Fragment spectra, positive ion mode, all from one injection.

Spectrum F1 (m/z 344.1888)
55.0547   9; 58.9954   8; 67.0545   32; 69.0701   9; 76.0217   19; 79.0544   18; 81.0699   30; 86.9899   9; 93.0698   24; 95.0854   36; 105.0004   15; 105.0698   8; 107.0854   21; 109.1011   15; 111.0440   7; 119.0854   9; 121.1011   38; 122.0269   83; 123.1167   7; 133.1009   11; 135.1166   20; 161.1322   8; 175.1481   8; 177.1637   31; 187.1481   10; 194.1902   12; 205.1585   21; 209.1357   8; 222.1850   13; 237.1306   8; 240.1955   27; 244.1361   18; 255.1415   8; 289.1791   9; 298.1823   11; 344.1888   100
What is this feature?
Composition C17H30NO4S+; not identified further. (p = 0.93). RT 4.6 min.

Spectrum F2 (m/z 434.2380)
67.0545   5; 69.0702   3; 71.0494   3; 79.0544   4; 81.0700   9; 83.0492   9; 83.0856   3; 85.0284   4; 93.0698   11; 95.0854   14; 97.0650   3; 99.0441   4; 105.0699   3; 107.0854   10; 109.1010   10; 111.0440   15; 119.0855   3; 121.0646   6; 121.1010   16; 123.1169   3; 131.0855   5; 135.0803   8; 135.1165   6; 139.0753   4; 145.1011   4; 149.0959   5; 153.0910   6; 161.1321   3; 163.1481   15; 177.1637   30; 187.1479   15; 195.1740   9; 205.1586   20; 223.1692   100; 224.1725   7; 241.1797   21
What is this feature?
C20H36NO9+; most likely C20H32O9 as [M+NH4]+. No structure assigned. (p = 0.97). RT 4.6 min.

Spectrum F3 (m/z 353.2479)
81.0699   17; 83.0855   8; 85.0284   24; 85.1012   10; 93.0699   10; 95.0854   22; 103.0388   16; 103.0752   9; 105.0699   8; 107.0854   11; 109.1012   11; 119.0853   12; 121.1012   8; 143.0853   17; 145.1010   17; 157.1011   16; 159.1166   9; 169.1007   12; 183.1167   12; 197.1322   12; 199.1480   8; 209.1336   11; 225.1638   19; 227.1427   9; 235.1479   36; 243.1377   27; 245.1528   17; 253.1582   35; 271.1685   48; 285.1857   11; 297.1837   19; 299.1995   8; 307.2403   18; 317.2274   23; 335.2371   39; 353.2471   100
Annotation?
Composition C24H33O2+; not identified further. (p = 0.99). RT 4.6 min.

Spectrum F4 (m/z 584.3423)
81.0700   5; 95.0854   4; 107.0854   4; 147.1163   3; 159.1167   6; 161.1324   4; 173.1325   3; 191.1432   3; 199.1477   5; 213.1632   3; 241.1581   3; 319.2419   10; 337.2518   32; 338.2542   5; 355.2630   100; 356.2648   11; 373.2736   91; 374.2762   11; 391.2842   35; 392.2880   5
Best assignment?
C30H50NO10+; most likely C30H46O10 as [M+NH4]+. No structure assigned. (p = 0.98). RT 4.6 min.

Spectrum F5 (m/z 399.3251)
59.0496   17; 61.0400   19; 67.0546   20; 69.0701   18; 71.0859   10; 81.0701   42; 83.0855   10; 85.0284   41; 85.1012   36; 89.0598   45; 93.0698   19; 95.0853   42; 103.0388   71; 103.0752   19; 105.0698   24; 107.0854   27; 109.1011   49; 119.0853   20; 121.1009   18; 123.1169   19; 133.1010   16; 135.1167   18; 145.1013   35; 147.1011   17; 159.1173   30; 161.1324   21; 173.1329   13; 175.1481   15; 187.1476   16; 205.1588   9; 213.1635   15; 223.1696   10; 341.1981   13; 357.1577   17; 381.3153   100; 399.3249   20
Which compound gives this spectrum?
Composition C27H43O2+; not identified further. (p = 0.99). RT 4.7 min.

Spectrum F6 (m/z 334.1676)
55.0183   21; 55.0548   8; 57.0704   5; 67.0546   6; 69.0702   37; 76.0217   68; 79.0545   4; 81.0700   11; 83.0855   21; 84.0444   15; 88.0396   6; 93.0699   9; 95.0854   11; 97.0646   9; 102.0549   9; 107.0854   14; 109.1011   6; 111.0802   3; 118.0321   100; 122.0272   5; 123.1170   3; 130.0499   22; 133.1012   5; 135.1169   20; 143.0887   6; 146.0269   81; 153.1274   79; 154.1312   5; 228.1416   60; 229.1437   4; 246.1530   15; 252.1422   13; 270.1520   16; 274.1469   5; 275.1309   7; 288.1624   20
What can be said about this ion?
C15H28NO5S+; most likely C15H27NO5S as [M+H]+. No structure assigned. Class: Carboxylic acids and derivatives. (p = 0.99). RT 4.7 min.
Candidates for C15H27NO5S [M+H]+, with the chance of each: CCCCCCCC(CC(=O)O)SCC(NC(C)=O)C(=O)O (in silico) 0.11 | CCCCCCCC(O)CC(=O)SCC(NC(C)=O)C(=O)O (in silico) 0.04 | something else 0.85

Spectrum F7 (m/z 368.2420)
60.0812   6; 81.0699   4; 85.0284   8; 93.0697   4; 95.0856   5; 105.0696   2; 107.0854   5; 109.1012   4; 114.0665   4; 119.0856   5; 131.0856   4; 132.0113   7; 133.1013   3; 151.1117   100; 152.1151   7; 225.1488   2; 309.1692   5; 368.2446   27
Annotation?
Composition C20H34NO5+; not identified further. (p = 0.98). RT 4.7 min.

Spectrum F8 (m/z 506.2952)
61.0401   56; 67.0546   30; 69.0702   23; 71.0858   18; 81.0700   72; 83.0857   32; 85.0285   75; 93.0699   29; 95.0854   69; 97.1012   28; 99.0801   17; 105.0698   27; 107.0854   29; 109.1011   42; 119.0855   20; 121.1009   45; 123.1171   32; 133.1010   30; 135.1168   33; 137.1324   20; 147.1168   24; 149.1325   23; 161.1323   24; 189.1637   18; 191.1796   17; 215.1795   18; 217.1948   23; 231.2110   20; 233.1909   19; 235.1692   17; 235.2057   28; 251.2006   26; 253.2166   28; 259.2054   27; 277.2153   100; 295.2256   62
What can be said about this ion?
C24H44NO10+; most likely C24H40O10 as [M+NH4]+. No structure assigned. (p = 0.91). RT 4.7 min.

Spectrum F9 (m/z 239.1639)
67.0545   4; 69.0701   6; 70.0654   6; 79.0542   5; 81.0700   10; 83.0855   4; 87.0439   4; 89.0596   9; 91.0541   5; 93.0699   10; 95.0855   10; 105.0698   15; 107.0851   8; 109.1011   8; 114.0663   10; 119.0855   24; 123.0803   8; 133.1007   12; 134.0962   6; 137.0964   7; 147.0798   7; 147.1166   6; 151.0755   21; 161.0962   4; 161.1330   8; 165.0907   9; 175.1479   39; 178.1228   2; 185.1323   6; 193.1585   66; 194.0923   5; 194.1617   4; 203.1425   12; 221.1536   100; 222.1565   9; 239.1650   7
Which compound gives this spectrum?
Level 2: 3,4-Dimethyl-5-pentyl-2-furanpropanoic acid | C14H22O3 | [M+H]+ | CCCCCc1oc(CCC(=O)O)c(C)c1C. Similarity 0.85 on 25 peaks. RT 4.7 min.

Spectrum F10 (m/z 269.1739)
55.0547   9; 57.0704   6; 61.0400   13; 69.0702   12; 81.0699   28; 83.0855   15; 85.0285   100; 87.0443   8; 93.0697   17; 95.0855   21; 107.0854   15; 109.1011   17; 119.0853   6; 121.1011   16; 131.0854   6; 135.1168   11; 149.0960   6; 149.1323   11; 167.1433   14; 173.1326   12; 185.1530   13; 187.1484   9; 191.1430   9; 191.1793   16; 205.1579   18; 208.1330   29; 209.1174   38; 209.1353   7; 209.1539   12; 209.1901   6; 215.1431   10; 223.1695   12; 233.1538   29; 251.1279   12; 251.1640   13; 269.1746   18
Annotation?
Tentative composition C15H25O4+. (p = 0.63). RT 4.7 min.

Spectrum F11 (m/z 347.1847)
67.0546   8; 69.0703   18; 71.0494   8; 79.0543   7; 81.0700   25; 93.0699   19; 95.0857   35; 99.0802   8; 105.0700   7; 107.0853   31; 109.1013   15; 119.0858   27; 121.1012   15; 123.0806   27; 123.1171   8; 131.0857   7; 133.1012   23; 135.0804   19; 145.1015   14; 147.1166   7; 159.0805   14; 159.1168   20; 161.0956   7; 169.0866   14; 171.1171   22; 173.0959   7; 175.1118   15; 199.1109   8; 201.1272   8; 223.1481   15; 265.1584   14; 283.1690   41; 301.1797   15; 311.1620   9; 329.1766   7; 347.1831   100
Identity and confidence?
Composition C20H27O5+; not identified further. (p = 1.00). RT 4.7 min.

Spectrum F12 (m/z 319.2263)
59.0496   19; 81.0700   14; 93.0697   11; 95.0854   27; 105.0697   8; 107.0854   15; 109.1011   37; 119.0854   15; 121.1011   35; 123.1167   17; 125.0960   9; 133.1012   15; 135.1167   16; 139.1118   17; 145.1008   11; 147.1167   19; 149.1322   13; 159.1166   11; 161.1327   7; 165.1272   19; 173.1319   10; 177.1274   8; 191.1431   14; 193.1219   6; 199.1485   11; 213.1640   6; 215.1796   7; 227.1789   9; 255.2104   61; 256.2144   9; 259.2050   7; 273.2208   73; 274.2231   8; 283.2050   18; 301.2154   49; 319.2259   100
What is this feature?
Composition C20H31O3+; not identified further. Class: Prenol lipids. (p = 1.00). RT 4.7 min.

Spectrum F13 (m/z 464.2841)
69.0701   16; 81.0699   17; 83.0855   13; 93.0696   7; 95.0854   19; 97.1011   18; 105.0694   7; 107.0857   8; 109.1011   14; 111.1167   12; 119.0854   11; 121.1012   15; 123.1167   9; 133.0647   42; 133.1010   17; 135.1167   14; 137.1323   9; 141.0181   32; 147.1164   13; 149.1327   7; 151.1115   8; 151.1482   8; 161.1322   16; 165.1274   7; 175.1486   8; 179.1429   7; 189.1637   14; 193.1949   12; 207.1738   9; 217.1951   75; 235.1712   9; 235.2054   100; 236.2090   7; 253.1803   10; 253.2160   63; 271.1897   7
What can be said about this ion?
C22H42NO9+; most likely C22H38O9 as [M+NH4]+. No structure assigned. (p = 0.93). RT 4.8 min.

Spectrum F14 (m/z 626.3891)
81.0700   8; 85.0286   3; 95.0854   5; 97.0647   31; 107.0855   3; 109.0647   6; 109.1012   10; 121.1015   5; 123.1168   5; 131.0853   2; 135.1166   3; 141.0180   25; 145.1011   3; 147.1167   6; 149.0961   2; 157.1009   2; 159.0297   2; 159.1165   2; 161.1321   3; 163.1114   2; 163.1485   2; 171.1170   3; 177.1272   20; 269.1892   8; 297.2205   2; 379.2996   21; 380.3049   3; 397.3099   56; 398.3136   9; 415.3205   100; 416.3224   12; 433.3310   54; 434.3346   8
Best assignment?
C33H56NO10+; most likely C33H52O10 as [M+NH4]+. No structure assigned. (p = 0.92). RT 4.8 min.

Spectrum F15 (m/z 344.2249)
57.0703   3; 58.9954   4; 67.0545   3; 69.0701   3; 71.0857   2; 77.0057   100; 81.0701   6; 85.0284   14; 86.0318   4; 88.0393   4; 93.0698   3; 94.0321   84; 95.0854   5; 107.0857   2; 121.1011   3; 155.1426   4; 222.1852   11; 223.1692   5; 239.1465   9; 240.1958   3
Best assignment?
Composition C18H34NO3S+; not identified further. (p = 0.93). RT 4.8 min.

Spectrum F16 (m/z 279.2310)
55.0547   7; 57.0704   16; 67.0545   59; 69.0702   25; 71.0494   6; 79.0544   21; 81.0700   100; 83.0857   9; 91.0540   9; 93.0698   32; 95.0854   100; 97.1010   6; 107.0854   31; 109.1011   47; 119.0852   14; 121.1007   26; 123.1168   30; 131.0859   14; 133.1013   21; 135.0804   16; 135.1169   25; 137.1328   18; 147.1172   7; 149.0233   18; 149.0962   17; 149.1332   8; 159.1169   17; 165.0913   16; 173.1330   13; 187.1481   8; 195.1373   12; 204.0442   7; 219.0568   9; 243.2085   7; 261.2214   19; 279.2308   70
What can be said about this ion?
Composition C18H31O2+; not identified further. (p = 1.00). RT 4.8 min.

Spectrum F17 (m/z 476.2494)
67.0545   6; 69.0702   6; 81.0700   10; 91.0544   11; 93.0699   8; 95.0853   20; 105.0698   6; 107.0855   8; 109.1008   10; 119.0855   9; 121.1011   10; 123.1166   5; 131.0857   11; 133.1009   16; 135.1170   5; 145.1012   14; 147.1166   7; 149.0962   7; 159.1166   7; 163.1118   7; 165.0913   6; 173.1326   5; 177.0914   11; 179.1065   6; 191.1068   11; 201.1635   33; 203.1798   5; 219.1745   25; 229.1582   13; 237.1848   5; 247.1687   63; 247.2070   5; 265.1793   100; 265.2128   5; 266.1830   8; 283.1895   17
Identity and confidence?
C22H38NO10+; most likely C22H34O10 as [M+NH4]+. No structure assigned. (p = 0.98). RT 4.8 min.

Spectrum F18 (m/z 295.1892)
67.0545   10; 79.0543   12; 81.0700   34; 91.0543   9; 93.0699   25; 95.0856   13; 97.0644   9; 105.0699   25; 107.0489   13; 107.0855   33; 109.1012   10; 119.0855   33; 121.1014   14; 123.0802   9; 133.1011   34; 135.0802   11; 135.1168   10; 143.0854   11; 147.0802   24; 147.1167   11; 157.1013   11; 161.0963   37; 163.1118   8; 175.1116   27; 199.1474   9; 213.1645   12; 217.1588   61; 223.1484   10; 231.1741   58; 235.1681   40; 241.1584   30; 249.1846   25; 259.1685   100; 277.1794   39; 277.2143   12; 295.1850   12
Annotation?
Composition C17H27O4+; not identified further. (p = 0.96). RT 4.9 min.

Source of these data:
Source: Homo sapiens
MS platform: Q Exactive
Preparation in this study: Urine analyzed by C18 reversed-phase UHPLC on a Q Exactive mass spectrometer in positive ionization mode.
Material: urine
Clinical group: healthy
Method: C18 RP-UHPLC positive mode, Q Exactive
Data set: SEED Grants - - Urine
Accession: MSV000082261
